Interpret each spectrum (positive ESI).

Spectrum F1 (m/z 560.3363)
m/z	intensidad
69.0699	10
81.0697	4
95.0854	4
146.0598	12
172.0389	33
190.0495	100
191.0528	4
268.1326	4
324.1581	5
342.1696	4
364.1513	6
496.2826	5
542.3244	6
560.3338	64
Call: Best ion formula, uncertain: C35H46NO5+. Another ion of the same compound would help confirm this. (p = 0.54). Elutes at 510 s.
Peak formulas, by exact mass: 69.0699 C5H9+ | 81.0697 C6H9+ | 95.0854 C7H11+ | 146.0598 C9H8NO+ | 172.0389 C10H6NO2+ | 190.0495 C10H8NO3+ | 324.1581 C20H22NO3+ | 342.1696 C20H24NO4+ | 496.2826 C33H38NO3+ (loss of C2H8O2) | 542.3244 C35H44NO4+ (loss of H2O) | 560.3338 C35H46NO5+ (precursor)

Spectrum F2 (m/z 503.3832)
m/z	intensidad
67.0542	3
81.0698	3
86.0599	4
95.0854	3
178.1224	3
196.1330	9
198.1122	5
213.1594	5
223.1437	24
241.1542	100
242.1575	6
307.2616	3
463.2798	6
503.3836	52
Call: Best formula C30H50N2O4 as [M+H]+; not identified further. Elutes at 514 s.
Peak formulas, by exact mass: 196.1330 C11H18NO2+ | 198.1122 C10H16NO3+ | 213.1594 C11H21N2O2+ | 223.1437 C12H19N2O2+ | 241.1542 C12H21N2O3+ | 503.3836 C30H51N2O4+ (precursor)

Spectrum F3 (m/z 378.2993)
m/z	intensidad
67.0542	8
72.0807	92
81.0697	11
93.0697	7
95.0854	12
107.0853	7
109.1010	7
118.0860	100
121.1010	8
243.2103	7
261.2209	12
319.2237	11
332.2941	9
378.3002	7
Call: Composition C23H40NO3+; not identified further. (p = 1.00). Elutes at 389 s.
Peak formulas, by exact mass: 67.0542 C5H7+ | 72.0807 C4H10N+ | 81.0697 C6H9+ | 93.0697 C7H9+ | 95.0854 C7H11+ | 107.0853 C8H11+ | 109.1010 C8H13+ | 118.0860 C5H12NO2+ | 243.2103 C18H27+ | 261.2209 C18H29O+ | 332.2941 C22H38NO+ (loss of CH2O2) | 378.3002 C23H40NO3+ (precursor)

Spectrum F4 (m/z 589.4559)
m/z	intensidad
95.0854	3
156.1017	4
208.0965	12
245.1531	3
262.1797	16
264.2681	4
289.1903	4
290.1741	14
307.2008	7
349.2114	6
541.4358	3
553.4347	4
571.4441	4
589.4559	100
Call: Formula only (level 4): C35H60N2O5, [M+H]+. Elutes at 512 s.
Peak formulas, by exact mass: 95.0854 C7H11+ | 156.1017 C8H14NO2+ | 208.0965 C11H14NO3+ | 245.1531 C16H21O2+ | 262.1797 C16H24NO2+ | 264.2681 C18H34N+ | 289.1903 C17H25N2O2+ | 290.1741 C17H24NO3+ | 307.2008 C17H27N2O3+ | 349.2114 C19H29N2O4+ | 541.4358 C34H57N2O3+ (loss of CH4O2) | 553.4347 C35H57N2O3+ (loss of 2 H2O) | 571.4441 C35H59N2O4+ (loss of H2O) | 589.4559 C35H61N2O5+ (precursor)

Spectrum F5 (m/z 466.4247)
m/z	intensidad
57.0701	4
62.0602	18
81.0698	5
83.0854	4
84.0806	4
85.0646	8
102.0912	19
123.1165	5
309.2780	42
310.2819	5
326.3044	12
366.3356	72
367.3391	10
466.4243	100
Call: Likely formula C29H55NO3 ([M+H]+, ion C29H56NO3+). (p = 0.92). Elutes at 447 s.
Possible structures for C29H55NO3 [M+H]+ (probability): CCCCCCCCC=CCCCCCCCC(=O)OCCN1C(C)(C)CC(O)CC1(C)C (in silico) 18% | other 82%
Peak formulas, by exact mass: 57.0701 C4H9+ | 62.0602 C2H8NO+ | 81.0698 C6H9+ | 83.0854 C6H11+ | 84.0806 C5H10N+ | 85.0646 C5H9O+ | 102.0912 C5H12NO+ | 123.1165 C9H15+ | 309.2780 C20H37O2+ | 326.3044 C20H40NO2+ | 366.3356 C23H44NO2+ | 466.4243 C29H56NO3+ (precursor)

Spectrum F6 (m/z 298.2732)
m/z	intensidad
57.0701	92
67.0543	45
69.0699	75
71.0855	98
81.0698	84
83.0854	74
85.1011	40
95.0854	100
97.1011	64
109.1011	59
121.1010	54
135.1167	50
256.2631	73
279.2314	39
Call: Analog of FA 18:1 amide; mass difference +15.9949, +O. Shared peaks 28, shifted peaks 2. Formula C18H35NO2, [M+H]+. The formula is firmer than the structure. Elutes at 507 s.
Peak formulas, by exact mass: 57.0701 C4H9+ | 67.0543 C5H7+ | 69.0699 C5H9+ | 71.0855 C5H11+ | 81.0698 C6H9+ | 83.0854 C6H11+ | 85.1011 C6H13+ | 95.0854 C7H11+ | 97.1011 C7H13+ | 109.1011 C8H13+ | 135.1167 C10H15+ | 256.2631 C16H34NO+ (loss of C2H2O)

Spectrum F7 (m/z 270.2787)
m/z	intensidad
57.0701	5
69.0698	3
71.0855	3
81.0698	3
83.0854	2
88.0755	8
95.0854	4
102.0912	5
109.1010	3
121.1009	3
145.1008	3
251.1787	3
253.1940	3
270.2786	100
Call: Likely formula C17H35NO ([M+H]+, ion C17H36NO+). (p = 0.94). Elutes at 491 s.
Possible structures for C17H35NO [M+H]+ (probability): Heptadecanamide, CCCCCCCCCCCCCCCCC(N)=O 48% | other 52%
Peak formulas, by exact mass: 57.0701 C4H9+ | 69.0698 C5H9+ | 71.0855 C5H11+ | 81.0698 C6H9+ | 83.0854 C6H11+ | 88.0755 C4H10NO+ | 95.0854 C7H11+ | 102.0912 C5H12NO+ | 109.1010 C8H13+ | 270.2786 C17H36NO+ (precursor)

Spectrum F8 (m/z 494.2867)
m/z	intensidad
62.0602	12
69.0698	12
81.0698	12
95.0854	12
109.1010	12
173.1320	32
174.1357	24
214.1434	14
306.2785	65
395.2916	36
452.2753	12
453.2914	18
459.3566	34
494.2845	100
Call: Composition C28H41NNaO5+; not identified further. Another ion of the same compound would help confirm this. (p = 0.95). Elutes at 473 s.
Peak formulas, by exact mass: 62.0602 C2H8NO+ | 69.0698 C5H9+ | 81.0698 C6H9+ | 95.0854 C7H11+ | 109.1010 C8H13+ | 173.1320 C13H17+ | 214.1434 C11H20NO3+ | 306.2785 C20H36NO+ | 395.2916 C25H40NaO2+ (loss of C3HNO3) | 452.2753 C26H39NNaO4+ (loss of C2H2O) | 494.2845 C28H41NNaO5+ (precursor)

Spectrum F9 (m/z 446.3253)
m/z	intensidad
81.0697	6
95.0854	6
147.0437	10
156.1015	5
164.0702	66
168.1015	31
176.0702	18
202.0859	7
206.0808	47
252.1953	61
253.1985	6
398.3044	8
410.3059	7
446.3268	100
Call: Best ion formula, uncertain: C27H44NO4+. (p = 0.76). Elutes at 400 s.
Peak formulas, by exact mass: 81.0697 C6H9+ | 95.0854 C7H11+ | 147.0437 C9H7O2+ | 156.1015 C8H14NO2+ | 164.0702 C9H10NO2+ | 168.1015 C9H14NO2+ | 176.0702 C10H10NO2+ | 202.0859 C12H12NO2+ | 206.0808 C11H12NO3+ | 252.1953 C15H26NO2+ | 398.3044 C26H40NO2+ (loss of CH4O2) | 410.3059 C27H40NO2+ (loss of 2 H2O) | 446.3268 C27H44NO4+ (precursor)

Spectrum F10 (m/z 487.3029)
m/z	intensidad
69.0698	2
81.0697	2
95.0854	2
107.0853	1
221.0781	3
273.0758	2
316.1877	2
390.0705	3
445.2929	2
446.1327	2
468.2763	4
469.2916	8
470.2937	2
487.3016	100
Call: Likely formula C27H44O6 ([M+Na]+, ion C27H44NaO6+). (p = 0.94). Elutes at 358 s.
Possible structures for C27H44O6 [M+Na]+ (probability): Ecdysone, CC(C(O)CCC(C)(C)O)C1CCC2(O)C3=CC(=O)C4CC(O)C(O)CC4(C)C3CCC12C 14% | CC(C)(O)CCC(O)C(C)(O)C1CCC2C3=CC(=O)C4CC(O)C(O)CC4(C)C3CCC21C 8% | other 78%
Peak formulas, by exact mass: 69.0698 C5H9+ | 81.0697 C6H9+ | 95.0854 C7H11+ | 107.0853 C8H11+ | 221.0781 C10H14NaO4+ | 469.2916 C27H42NaO5+ (loss of H2O) | 487.3016 C27H44NaO6+ (precursor)

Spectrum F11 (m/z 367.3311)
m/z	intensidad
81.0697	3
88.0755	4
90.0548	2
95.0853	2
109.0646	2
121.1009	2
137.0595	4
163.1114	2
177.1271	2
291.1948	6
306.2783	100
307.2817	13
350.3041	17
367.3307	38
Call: Likely formula C22H42N2O2 ([M+H]+, ion C22H43N2O2+). (p = 0.97). Elutes at 368 s.
Possible structures for C22H42N2O2 [M+H]+ (probability): N-[2-(2-hydroxyethylamino)ethyl]octadeca-9,12-dienamide, CCCCCC=CCC=CCCCCCCCC(=O)NCCNCCO 50% | other 50%
Peak formulas, by exact mass: 88.0755 C4H10NO+ | 137.0595 C8H9O2+ | 306.2783 C20H36NO+ (loss of C2H7NO) | 350.3041 C22H40NO2+ (loss of NH3) | 367.3307 C22H43N2O2+ (precursor)

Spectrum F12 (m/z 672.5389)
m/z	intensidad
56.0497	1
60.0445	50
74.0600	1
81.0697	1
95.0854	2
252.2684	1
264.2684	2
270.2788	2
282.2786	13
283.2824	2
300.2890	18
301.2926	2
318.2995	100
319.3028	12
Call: Best ion formula, uncertain: C38H74NO8+. (p = 0.59). Elutes at 351 s.
Peak formulas, by exact mass: 60.0445 C2H6NO+ | 282.2786 C18H36NO+ | 300.2890 C18H38NO2+ | 318.2995 C18H40NO3+

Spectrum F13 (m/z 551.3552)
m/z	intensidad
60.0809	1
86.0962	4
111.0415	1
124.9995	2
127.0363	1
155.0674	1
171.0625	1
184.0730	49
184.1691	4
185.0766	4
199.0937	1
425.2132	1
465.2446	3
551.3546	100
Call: Unassigned. Elutes at 425 s.

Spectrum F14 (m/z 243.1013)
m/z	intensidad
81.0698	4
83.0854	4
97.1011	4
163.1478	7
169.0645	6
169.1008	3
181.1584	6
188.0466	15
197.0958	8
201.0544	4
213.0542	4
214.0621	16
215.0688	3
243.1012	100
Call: Composition C15H15O3+; not identified further. (p = 0.98). Elutes at 509 s.
Peak formulas, by exact mass: 81.0698 C6H9+ | 169.0645 C12H9O+ (loss of C3H6O2) | 169.1008 C13H13+ (loss of C2H2O3) | 188.0466 C11H8O3+• | 197.0958 C14H13O+ (loss of CH2O2) | 201.0544 C12H9O3+ (loss of C3H6) | 213.0542 C13H9O3+ (loss of C2H6) | 214.0621 C13H10O3+• | 243.1012 C15H15O3+ (precursor)

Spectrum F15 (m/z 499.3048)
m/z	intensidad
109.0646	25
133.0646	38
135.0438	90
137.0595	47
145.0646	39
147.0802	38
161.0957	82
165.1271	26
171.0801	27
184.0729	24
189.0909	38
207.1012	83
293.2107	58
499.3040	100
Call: Best ion formula, uncertain: C30H43O6+. (p = 0.78). Elutes at 387 s.
Peak formulas, by exact mass: 109.0646 C7H9O+ | 133.0646 C9H9O+ | 135.0438 C8H7O2+ | 137.0595 C8H9O2+ | 145.0646 C10H9O+ | 147.0802 C10H11O+ | 161.0957 C11H13O+ | 165.1271 C11H17O+ | 171.0801 C12H11O+ | 184.0729 C9H12O4+• | 189.0909 C12H13O2+ | 207.1012 C12H15O3+ | 293.2107 C18H29O3+ | 499.3040 C30H43O6+ (precursor)

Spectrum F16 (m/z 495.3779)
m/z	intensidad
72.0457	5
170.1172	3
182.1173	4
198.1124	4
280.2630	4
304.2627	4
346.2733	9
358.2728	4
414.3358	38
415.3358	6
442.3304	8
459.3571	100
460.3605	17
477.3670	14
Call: Composition C28H51N2O5+; not identified further. (p = 0.99). Elutes at 465 s.
Peak formulas, by exact mass: 346.2733 C22H36NO2+ | 414.3358 C27H44NO2+ (loss of CH7NO3) | 442.3304 C28H44NO3+ (loss of 2 H2O + NH3) | 459.3571 C28H47N2O3+ (loss of 2 H2O) | 477.3670 C28H49N2O4+ (loss of H2O)

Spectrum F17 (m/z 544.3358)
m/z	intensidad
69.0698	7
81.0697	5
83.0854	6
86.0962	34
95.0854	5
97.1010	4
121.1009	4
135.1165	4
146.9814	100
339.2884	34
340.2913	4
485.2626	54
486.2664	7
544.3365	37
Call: Composition C26H52NNaO7P+; not identified further. (p = 0.99). Elutes at 392 s.
Peak formulas, by exact mass: 69.0698 C5H9+ | 81.0697 C6H9+ | 83.0854 C6H11+ | 86.0962 C5H12N+ | 95.0854 C7H11+ | 97.1010 C7H13+ | 146.9814 C2H5NaO4P+ | 339.2884 C21H39O3+ | 485.2626 C23H43NaO7P+ (loss of C3H9N) | 544.3365 C26H52NNaO7P+ (precursor)

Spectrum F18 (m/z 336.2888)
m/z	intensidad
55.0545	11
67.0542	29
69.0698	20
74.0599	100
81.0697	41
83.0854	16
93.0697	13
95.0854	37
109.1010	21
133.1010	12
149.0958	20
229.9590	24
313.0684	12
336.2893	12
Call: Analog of NAE 18:2; mass difference +12.0000, +C. 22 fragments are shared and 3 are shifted. Formula C21H37NO2, [M+H]+. The link is tentative. Elutes at 461 s.
Peak formulas, by exact mass: 55.0545 C4H7+ | 67.0542 C5H7+ | 69.0698 C5H9+ | 74.0599 C3H8NO+ | 81.0697 C6H9+ | 83.0854 C6H11+ | 93.0697 C7H9+ | 95.0854 C7H11+ | 109.1010 C8H13+ | 133.1010 C10H13+ | 336.2893 C21H38NO2+ (precursor)

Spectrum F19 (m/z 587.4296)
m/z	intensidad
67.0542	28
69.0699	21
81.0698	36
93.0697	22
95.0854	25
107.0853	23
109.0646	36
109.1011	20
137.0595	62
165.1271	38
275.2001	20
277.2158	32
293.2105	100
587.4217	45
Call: Best ion formula, uncertain: C36H59O6+. (p = 0.81). Elutes at 502 s.
Peak formulas, by exact mass: 67.0542 C5H7+ | 69.0699 C5H9+ | 81.0698 C6H9+ | 93.0697 C7H9+ | 95.0854 C7H11+ | 107.0853 C8H11+ | 109.0646 C7H9O+ | 109.1011 C8H13+ | 137.0595 C8H9O2+ | 165.1271 C11H17O+ | 275.2001 C18H27O2+ | 277.2158 C18H29O2+ | 293.2105 C18H29O3+

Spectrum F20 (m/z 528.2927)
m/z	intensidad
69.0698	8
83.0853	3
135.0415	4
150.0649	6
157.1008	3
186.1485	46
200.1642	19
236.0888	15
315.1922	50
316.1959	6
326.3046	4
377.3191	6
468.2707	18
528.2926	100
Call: Likely formula C28H43NO7 ([M+Na]+, ion C28H43NNaO7+). (p = 0.99). Elutes at 402 s.
Possible structures for C28H43NO7 [M+Na]+ (probability): CC(=O)OC(C)C=CC(=O)NC1CC(C)C(CC=C(C)C=CC2OC(C)(C)CC3(CO3)C2O)OC1C 13% | other 87%
Peak formulas, by exact mass: 69.0698 C5H9+ | 83.0853 C6H11+ | 135.0415 C6H8NaO2+ | 157.1008 C12H13+ | 186.1485 C10H20NO2+ | 200.1642 C11H22NO2+ | 236.0888 C10H15NNaO4+ | 315.1922 C18H28NaO3+ | 326.3046 C20H40NO2+ | 468.2707 C26H39NNaO5+ (loss of C2H4O2) | 528.2926 C28H43NNaO7+ (precursor)

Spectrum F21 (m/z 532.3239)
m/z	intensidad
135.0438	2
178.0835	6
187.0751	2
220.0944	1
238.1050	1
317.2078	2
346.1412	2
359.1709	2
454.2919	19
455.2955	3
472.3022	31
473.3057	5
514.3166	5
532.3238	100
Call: Likely formula C28H47NO7 ([M+Na]+, ion C28H47NNaO7+). (p = 0.94). Elutes at 365 s.
Peak formulas, by exact mass: 135.0438 C8H7O2+ | 178.0835 C8H13NNaO2+ | 187.0751 C12H11O2+ | 238.1050 C10H17NNaO4+ | 317.2078 C18H30NaO3+ | 454.2919 C26H41NNaO4+ (loss of C2H6O3) | 472.3022 C26H43NNaO5+ (loss of C2H4O2) | 532.3238 C28H47NNaO7+ (precursor)

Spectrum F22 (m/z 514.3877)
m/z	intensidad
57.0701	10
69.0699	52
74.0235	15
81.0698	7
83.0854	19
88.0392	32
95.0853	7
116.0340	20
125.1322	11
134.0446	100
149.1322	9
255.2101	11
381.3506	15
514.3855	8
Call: Composition C32H52NO4+; not identified further. (p = 0.94). Elutes at 506 s.
Peak formulas, by exact mass: 57.0701 C4H9+ | 69.0699 C5H9+ | 74.0235 C2H4NO2+ | 81.0698 C6H9+ | 83.0854 C6H11+ | 88.0392 C3H6NO2+ | 95.0853 C7H11+ | 116.0340 C4H6NO3+ | 125.1322 C9H17+ | 134.0446 C4H8NO4+ | 149.1322 C11H17+ | 255.2101 C19H27+ | 381.3506 C28H45+ | 514.3855 C32H52NO4+ (precursor)

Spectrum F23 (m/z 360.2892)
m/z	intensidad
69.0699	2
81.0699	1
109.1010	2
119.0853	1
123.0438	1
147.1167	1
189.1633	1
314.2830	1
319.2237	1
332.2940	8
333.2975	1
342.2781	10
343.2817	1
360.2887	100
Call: Composition C23H38NO2+; not identified further. (p = 0.99). Elutes at 435 s.
Peak formulas, by exact mass: 69.0699 C5H9+ | 81.0699 C6H9+ | 109.1010 C8H13+ | 119.0853 C9H11+ | 123.0438 C7H7O2+ | 147.1167 C11H15+ | 189.1633 C14H21+ | 314.2830 C22H36N+ (loss of CH2O2) | 332.2940 C22H38NO+ (loss of CO) | 342.2781 C23H36NO+ (loss of H2O) | 360.2887 C23H38NO2+ (precursor)

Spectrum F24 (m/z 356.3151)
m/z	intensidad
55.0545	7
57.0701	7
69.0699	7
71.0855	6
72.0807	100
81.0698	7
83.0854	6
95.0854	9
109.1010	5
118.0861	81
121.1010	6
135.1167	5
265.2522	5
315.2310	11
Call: Likely formula C21H41NO3 ([M+H]+, ion C21H42NO3+). Class: Carboxylic acids and derivatives. (p = 0.99). Elutes at 488 s.
Peak formulas, by exact mass: 55.0545 C4H7+ | 57.0701 C4H9+ | 69.0699 C5H9+ | 71.0855 C5H11+ | 72.0807 C4H10N+ | 81.0698 C6H9+ | 83.0854 C6H11+ | 95.0854 C7H11+ | 109.1010 C8H13+ | 118.0861 C5H12NO2+ | 135.1167 C10H15+ | 265.2522 C18H33O+ (loss of C3H9NO2)

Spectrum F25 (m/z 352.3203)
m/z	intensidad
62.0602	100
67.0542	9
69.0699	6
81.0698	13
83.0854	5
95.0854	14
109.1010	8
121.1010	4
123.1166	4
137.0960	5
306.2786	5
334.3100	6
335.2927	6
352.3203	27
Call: Fragments are those of a N-acylethanolamine. Mass fits NAE 20:2, C22H41NO2, as [M+H]+. Elutes at 470 s.
Peak formulas, by exact mass: 62.0602 C2H8NO+ | 67.0542 C5H7+ | 69.0699 C5H9+ | 81.0698 C6H9+ | 83.0854 C6H11+ | 95.0854 C7H11+ | 109.1010 C8H13+ | 123.1166 C9H15+ | 137.0960 C9H13O+ | 306.2786 C20H36NO+ (loss of C2H6O) | 334.3100 C22H40NO+ (loss of H2O) | 335.2927 C22H39O2+ (loss of NH3) | 352.3203 C22H42NO2+ (precursor)

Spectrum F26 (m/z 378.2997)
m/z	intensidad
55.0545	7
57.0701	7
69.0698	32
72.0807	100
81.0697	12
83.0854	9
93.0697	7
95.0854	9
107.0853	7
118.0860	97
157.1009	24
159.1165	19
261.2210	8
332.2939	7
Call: Composition C23H40NO3+; not identified further. Class: Carboxylic acids and derivatives. (p = 1.00). Elutes at 447 s.
Peak formulas, by exact mass: 55.0545 C4H7+ | 57.0701 C4H9+ | 69.0698 C5H9+ | 72.0807 C4H10N+ | 81.0697 C6H9+ | 83.0854 C6H11+ | 93.0697 C7H9+ | 95.0854 C7H11+ | 107.0853 C8H11+ | 118.0860 C5H12NO2+ | 157.1009 C12H13+ | 159.1165 C12H15+ | 261.2210 C18H29O+ | 332.2939 C22H38NO+ (loss of CH2O2)

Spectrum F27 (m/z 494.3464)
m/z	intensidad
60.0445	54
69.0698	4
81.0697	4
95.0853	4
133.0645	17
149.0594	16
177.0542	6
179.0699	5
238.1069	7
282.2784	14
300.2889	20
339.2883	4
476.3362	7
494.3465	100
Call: Likely formula C28H47NO6 ([M+H]+, ion C28H48NO6+). (p = 0.83). Elutes at 403 s.
Possible structures for C28H47NO6 [M+H]+ (probability): CCCCCCCCCCCCCCC(O)C(O)C(CO)NC(=O)C=Cc1ccc(O)c(OC)c1 21% | other 79%
Peak formulas, by exact mass: 60.0445 C2H6NO+ | 69.0698 C5H9+ | 81.0697 C6H9+ | 95.0853 C7H11+ | 133.0645 C9H9O+ | 149.0594 C9H9O2+ | 177.0542 C10H9O3+ | 179.0699 C10H11O3+ | 238.1069 C12H16NO4+ | 282.2784 C18H36NO+ | 300.2889 C18H38NO2+ | 339.2883 C21H39O3+ | 476.3362 C28H46NO5+ (loss of H2O) | 494.3465 C28H48NO6+ (precursor)

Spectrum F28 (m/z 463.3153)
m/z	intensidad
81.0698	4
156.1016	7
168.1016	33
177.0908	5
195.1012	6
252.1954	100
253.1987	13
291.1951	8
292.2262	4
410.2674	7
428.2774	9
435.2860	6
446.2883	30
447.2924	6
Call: Likely formula C26H39NO5 ([M+NH4]+, ion C26H43N2O5+). (p = 0.98). Elutes at 398 s.
Peak formulas, by exact mass: 156.1016 C8H14NO2+ | 168.1016 C9H14NO2+ | 177.0908 C11H13O2+ | 195.1012 C11H15O3+ | 252.1954 C15H26NO2+ | 291.1951 C18H27O3+ | 292.2262 C18H30NO2+ | 410.2674 C26H36NO3+ (loss of 2 H2O + NH3) | 428.2774 C26H38NO4+ (loss of H2O + NH3) | 435.2860 C24H39N2O5+ (loss of C2H4) | 446.2883 C26H40NO5+ (loss of NH3)

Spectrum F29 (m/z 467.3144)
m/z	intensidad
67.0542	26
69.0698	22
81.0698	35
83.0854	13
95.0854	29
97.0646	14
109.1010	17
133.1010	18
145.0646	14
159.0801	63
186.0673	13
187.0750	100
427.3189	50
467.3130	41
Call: Best ion formula, uncertain: C30H43O4+. (p = 0.76). Elutes at 512 s.
Peak formulas, by exact mass: 67.0542 C5H7+ | 69.0698 C5H9+ | 81.0698 C6H9+ | 83.0854 C6H11+ | 95.0854 C7H11+ | 97.0646 C6H9O+ | 109.1010 C8H13+ | 133.1010 C10H13+ | 145.0646 C10H9O+ | 159.0801 C11H11O+ | 186.0673 C12H10O2+• | 187.0750 C12H11O2+ | 467.3130 C30H43O4+ (precursor)

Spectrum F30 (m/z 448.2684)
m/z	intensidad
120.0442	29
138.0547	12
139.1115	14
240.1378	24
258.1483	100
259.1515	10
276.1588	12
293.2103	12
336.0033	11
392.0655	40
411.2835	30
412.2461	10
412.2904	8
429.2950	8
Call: Composition C25H38NO6+; not identified further. (p = 0.97). Elutes at 361 s.
Peak formulas, by exact mass: 120.0442 C7H6NO+ | 138.0547 C7H8NO2+ | 139.1115 C9H15O+ | 240.1378 C16H18NO+ | 258.1483 C16H20NO2+ | 276.1588 C16H22NO3+ | 293.2103 C18H29O3+ | 412.2461 C25H34NO4+ (loss of 2 H2O)

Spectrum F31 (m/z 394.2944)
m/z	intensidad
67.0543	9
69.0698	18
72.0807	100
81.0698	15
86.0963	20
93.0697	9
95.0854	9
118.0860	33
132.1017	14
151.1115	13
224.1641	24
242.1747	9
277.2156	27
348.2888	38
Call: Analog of FA 14:2 amide of valine; mass difference +70.0419, +C4H6O. (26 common, 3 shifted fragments) That gives C23H39NO4 ([M+H]+). The formula is firmer than the structure. Elutes at 401 s.
Peak formulas, by exact mass: 67.0543 C5H7+ | 69.0698 C5H9+ | 72.0807 C4H10N+ | 81.0698 C6H9+ | 86.0963 C5H12N+ | 93.0697 C7H9+ | 95.0854 C7H11+ | 118.0860 C5H12NO2+ | 132.1017 C6H14NO2+ | 151.1115 C10H15O+ | 277.2156 C18H29O2+ | 348.2888 C22H38NO2+ (loss of CH2O2)

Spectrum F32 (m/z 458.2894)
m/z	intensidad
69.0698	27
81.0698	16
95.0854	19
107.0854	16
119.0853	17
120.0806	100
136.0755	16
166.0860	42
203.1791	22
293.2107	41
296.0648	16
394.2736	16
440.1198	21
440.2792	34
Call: Composition C27H40NO5+; not identified further. (p = 0.99). Elutes at 387 s.
Peak formulas, by exact mass: 69.0698 C5H9+ | 81.0698 C6H9+ | 95.0854 C7H11+ | 107.0854 C8H11+ | 119.0853 C9H11+ | 120.0806 C8H10N+ | 136.0755 C8H10NO+ | 166.0860 C9H12NO2+ | 203.1791 C15H23+ | 293.2107 C18H29O3+ | 394.2736 C26H36NO2+ (loss of CH2O2 + H2O) | 440.2792 C27H38NO4+ (loss of H2O)

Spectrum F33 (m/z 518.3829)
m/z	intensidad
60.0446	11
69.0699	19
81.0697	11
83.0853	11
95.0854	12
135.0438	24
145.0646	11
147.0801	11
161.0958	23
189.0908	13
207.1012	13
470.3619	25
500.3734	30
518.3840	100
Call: Composition C31H52NO5+; not identified further. (p = 0.90). Elutes at 423 s.
Peak formulas, by exact mass: 60.0446 C2H6NO+ | 69.0699 C5H9+ | 81.0697 C6H9+ | 83.0853 C6H11+ | 95.0854 C7H11+ | 135.0438 C8H7O2+ | 145.0646 C10H9O+ | 147.0801 C10H11O+ | 161.0958 C11H13O+ | 189.0908 C12H13O2+ | 207.1012 C12H15O3+ | 470.3619 C30H48NO3+ (loss of CH4O2) | 500.3734 C31H50NO4+ (loss of H2O) | 518.3840 C31H52NO5+ (precursor)

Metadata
Sample origin: Alternaria
Instrument: Q Exactive
Study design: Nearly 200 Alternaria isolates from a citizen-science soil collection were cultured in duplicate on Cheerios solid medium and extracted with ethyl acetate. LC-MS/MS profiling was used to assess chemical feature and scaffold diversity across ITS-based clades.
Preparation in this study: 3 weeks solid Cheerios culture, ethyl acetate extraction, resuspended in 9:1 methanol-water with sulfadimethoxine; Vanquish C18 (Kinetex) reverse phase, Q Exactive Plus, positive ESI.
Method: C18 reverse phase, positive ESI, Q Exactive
Material: fungal culture extract
Extract: ethyl acetate
Time: 3 weeks
Data set: Chemical and Genetic Fungal Diversity
Accession: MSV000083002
